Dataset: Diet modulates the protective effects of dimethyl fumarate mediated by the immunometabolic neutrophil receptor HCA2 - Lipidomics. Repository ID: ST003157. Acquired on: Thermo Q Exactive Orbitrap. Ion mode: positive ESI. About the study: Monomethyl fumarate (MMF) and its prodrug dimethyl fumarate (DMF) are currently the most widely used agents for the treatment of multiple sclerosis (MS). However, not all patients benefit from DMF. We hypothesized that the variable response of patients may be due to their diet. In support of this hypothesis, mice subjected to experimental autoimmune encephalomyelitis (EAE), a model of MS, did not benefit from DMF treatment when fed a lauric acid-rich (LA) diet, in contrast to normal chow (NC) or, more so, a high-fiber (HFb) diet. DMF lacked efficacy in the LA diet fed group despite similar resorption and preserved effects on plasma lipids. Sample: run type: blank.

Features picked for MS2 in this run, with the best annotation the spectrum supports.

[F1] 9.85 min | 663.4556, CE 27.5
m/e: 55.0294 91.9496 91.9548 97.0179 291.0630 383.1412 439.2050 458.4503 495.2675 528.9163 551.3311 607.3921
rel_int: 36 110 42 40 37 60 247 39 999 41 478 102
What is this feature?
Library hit: Tris(2,4-di-tert-butylphenyl)phosphate; C42H63O4P; [M+H]+; CC(C)(C)c1ccc(OP(=O)(Oc2ccc(C(C)(C)C)cc2C(C)(C)C)Oc2ccc(C(C)(C)C)cc2C(C)(C)C)c(C(C)(C)C)c1. Isomers are not excluded.
Fragment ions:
m/z 383.1412 C22H24O4P+
m/z 439.2050 C26H32O4P+
m/z 495.2675 C30H40O4P+
m/z 551.3311 C34H48O4P+
m/z 607.3921 C38H56O4P+ (loss of C4H8)

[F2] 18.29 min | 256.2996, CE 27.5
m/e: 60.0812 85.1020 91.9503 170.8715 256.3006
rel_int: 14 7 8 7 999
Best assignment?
Composition C17H38N+; not identified further.
Structure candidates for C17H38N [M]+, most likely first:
Trimethyltetradecylammonium, CCCCCCCCCCCCCC[N+](C)(C)C: 0.41
other: 0.59
Fragment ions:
m/z 60.0812 C3H10N+
m/z 85.1020 C6H13+
m/z 256.3006 C17H38N+ precursor

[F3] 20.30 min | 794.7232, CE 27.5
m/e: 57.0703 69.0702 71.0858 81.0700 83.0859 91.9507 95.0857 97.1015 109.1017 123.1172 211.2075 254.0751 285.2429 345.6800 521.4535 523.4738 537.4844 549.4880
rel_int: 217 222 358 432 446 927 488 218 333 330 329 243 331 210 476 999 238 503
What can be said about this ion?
triacylglycerol; TG 46:1; C49H92O6; [M+NH4]+. Sum composition; the individual chains are not resolved.
Fragment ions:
m/z 57.0703 C4H9+
m/z 69.0702 C5H9+
m/z 71.0858 C5H11+
m/z 81.0700 C6H9+
m/z 83.0859 C6H11+
m/z 95.0857 C7H11+
m/z 97.1015 C7H13+
m/z 109.1017 C8H13+
m/z 123.1172 C9H15+
m/z 211.2075 C14H27O+
m/z 285.2429 C17H33O3+
m/z 523.4738 C33H63O4+
m/z 549.4880 C35H65O4+
